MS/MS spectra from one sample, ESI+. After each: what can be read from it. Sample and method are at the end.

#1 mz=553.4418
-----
Mz 181.048 i 999 annotation C9H9O4+
Mz 199.059 i 680 annotation C9H11O5+
Mz 109.065 i 114 annotation C7H9O+
Mz 182.052 i 113
Mz 200.062 i 95
Mz 311.182 i 55 annotation C17H27O5+
Mz 153.054 i 43 annotation C8H9O3+
Mz 113.132 i 35
Mz 137.060 i 30
Mz 71.088 i 23
-----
C33H61O6+; most likely C33H60O6 as [M+H]+. No structure assigned. Estimated probability 0.96. Elutes at 1029 s.
Candidates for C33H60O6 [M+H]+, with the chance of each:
- tris(2-ethylhexyl) cyclohexane-1,2,4-tricarboxylate, CCCCC(CC)COC(=O)C1CCC(C(=O)OCC(CC)CCCC)C(C(=O)OCC(CC)CCCC)C1 (0.13)
- tris(2-ethylhexyl) cyclohexane-1,2,3-tricarboxylate, CCCCC(CC)COC(=O)C1CCCC(C(=O)OCC(CC)CCCC)C1C(=O)OCC(CC)CCCC (0.13)
- trioctyl cyclohexane-1,3,5-tricarboxylate, CCCCCCCCOC(=O)C1CC(C(=O)OCCCCCCCC)CC(C(=O)OCCCCCCCC)C1 (0.06)
- tris(2-ethylhexyl) cyclohexane-1,3,5-tricarboxylate, CCCCC(CC)COC(=O)C1CC(C(=O)OCC(CC)CCCC)CC(C(=O)OCC(CC)CCCC)C1 (0.04)
- tris(6-methylheptyl) cyclohexane-1,3,5-tricarboxylate, CC(C)CCCCCOC(=O)C1CC(C(=O)OCCCCCC(C)C)CC(C(=O)OCCCCCC(C)C)C1 (0.03)
- not listed (0.61)

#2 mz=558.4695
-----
Mz 187.059 i 999 annotation C8H11O5+
Mz 169.049 i 781 annotation C8H9O4+
Mz 299.183 i 244 annotation C16H27O5+
Mz 188.061 i 104
Mz 170.051 i 78
Mz 141.055 i 54 annotation C7H9O3+
Mz 411.306 i 53
Mz 113.132 i 48 annotation C8H17+
Mz 300.187 i 43
Mz 541.442 i 28
Mz 71.088 i 26
-----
C32H64NO6+; most likely C32H60O6 as [M+NH4]+. No structure assigned. Estimated probability 0.99. Elutes at 1006 s.
Candidates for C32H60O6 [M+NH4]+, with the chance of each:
- tris(2-ethylhexyl) pentane-1,3,5-tricarboxylate, CCCCC(CC)COC(=O)CCC(CCC(=O)OCC(CC)CCCC)C(=O)OCC(CC)CCCC (0.07)
- trioctyl pentane-1,1,1-tricarboxylate, CCCCCCCCOC(=O)C(CCCC)(C(=O)OCCCCCCCC)C(=O)OCCCCCCCC (0.03)
- not listed (0.90)

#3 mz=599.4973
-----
Mz 409.380 i 999 annotation C25H49N2O2+ (C9H18O4 lost)
Mz 193.120 i 483 annotation C12H17O2+
Mz 191.178 i 476 annotation C14H23+
Mz 115.072 i 445
Mz 410.383 i 293
Mz 149.125 i 288
Mz 189.166 i 264
Mz 135.114 i 255 annotation C5H15N2O2+
Mz 175.109 i 234
Mz 225.074 i 223 annotation C11H13O5+
Mz 177.169 i 207
Mz 313.284 i 191 annotation C18H37N2O2+
Mz 137.135 i 185
Mz 177.111 i 183
Mz 205.196 i 182 annotation C15H25+
Mz 163.153 i 175
Mz 565.493 i 161
Mz 217.190 i 151 annotation C11H25N2O2+
-----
Composition C34H67N2O6+; not identified further. This ion alone may not settle the call. Estimated probability 0.96. Elutes at 1007 s.

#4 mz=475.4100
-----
Mz 149.060 i 999 annotation C9H9O2+
Mz 167.068 i 781
Mz 107.049 i 575 annotation C7H7O+
Mz 419.349 i 288 annotation C27H47O3+ (C4H8 lost)
Mz 163.111 i 190 annotation C11H15O+
Mz 475.410 i 110 annotation precursor
Mz 150.062 i 94
Mz 420.355 i 91
Mz 205.118 i 81
Mz 121.062 i 54
Mz 473.298 i 47
Mz 413.262 i 45
Mz 111.114 i 39
Mz 206.110 i 33
Mz 101.073 i 32
Mz 221.153 i 32
Mz 87.045 i 32
Mz 171.015 i 31
-----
C31H55O3+; most likely C31H54O3 as [M+H]+. No structure assigned. Estimated probability 0.94. Elutes at 1154 s.
Candidates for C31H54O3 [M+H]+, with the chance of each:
- octadecyl 3-(3-tert-butyl-4-hydroxyphenyl)propanoate, CCCCCCCCCCCCCCCCCCOC(=O)CCc1ccc(O)c(C(C)(C)C)c1 (0.59)
- tetradecyl 3-(3,5-ditert-butyl-4-hydroxyphenyl)propanoate, CCCCCCCCCCCCCCOC(=O)CCc1cc(C(C)(C)C)c(O)c(C(C)(C)C)c1 (0.04)
- not listed (0.37)

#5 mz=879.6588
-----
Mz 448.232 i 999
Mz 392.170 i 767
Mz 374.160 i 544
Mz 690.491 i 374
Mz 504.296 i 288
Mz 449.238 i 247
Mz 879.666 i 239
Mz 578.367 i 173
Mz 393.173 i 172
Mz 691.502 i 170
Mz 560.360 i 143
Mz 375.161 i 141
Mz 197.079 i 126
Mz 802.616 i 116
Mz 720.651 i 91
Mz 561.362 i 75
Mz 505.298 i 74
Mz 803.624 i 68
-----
Unknown. Elutes at 1087 s.

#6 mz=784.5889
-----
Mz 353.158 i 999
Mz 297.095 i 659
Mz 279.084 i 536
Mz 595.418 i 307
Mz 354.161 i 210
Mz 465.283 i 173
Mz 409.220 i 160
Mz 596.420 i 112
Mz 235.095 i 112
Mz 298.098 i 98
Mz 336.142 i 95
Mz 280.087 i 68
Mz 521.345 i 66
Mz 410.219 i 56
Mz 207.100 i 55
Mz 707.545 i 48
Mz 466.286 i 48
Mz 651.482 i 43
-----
Not annotated. Elutes at 1075 s.

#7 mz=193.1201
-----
Mz 133.065 i 999 annotation C9H9O+ (C3H8O lost)
Mz 175.111 i 768 annotation C12H15O+ (H2O lost)
Mz 147.117 i 766 annotation C11H15+ (CH2O2 lost)
Mz 193.122 i 328 annotation precursor
Mz 105.071 i 265 annotation C8H9+ (C4H8O2 lost)
Mz 119.086 i 196 annotation C9H11+ (C3H6O2 lost)
Mz 91.055 i 169 annotation C7H7+ (C5H10O2 lost)
Mz 107.050 i 151 annotation C7H7O+ (C5H10O lost)
Mz 119.050 i 116 annotation C8H7O+ (C4H10O lost)
Mz 176.116 i 107
Mz 133.101 i 105 annotation C10H13+ (C2H4O2 lost)
Mz 151.078 i 94
Mz 109.101 i 80 annotation C8H13+ (C4H4O2 lost)
Mz 107.087 i 78 annotation C8H11+ (C4H6O2 lost)
Mz 134.070 i 61
Mz 157.102 i 55 annotation C12H13+ (2 H2O lost)
Mz 147.081 i 54 annotation C10H11O+ (C2H6O lost)
Mz 129.071 i 51 annotation C10H9+ (C2H8O2 lost)
-----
Composition C12H17O2+; not identified further. Estimated probability 1.00. Elutes at 1081 s.

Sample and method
Sample origin: Euphorbia fiherenensis
Instrument: Maxis II q-TOF
Preparation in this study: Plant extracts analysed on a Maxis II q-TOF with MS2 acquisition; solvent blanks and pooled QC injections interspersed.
Sample metadata: material: trunk
Dataset: Various plant parts
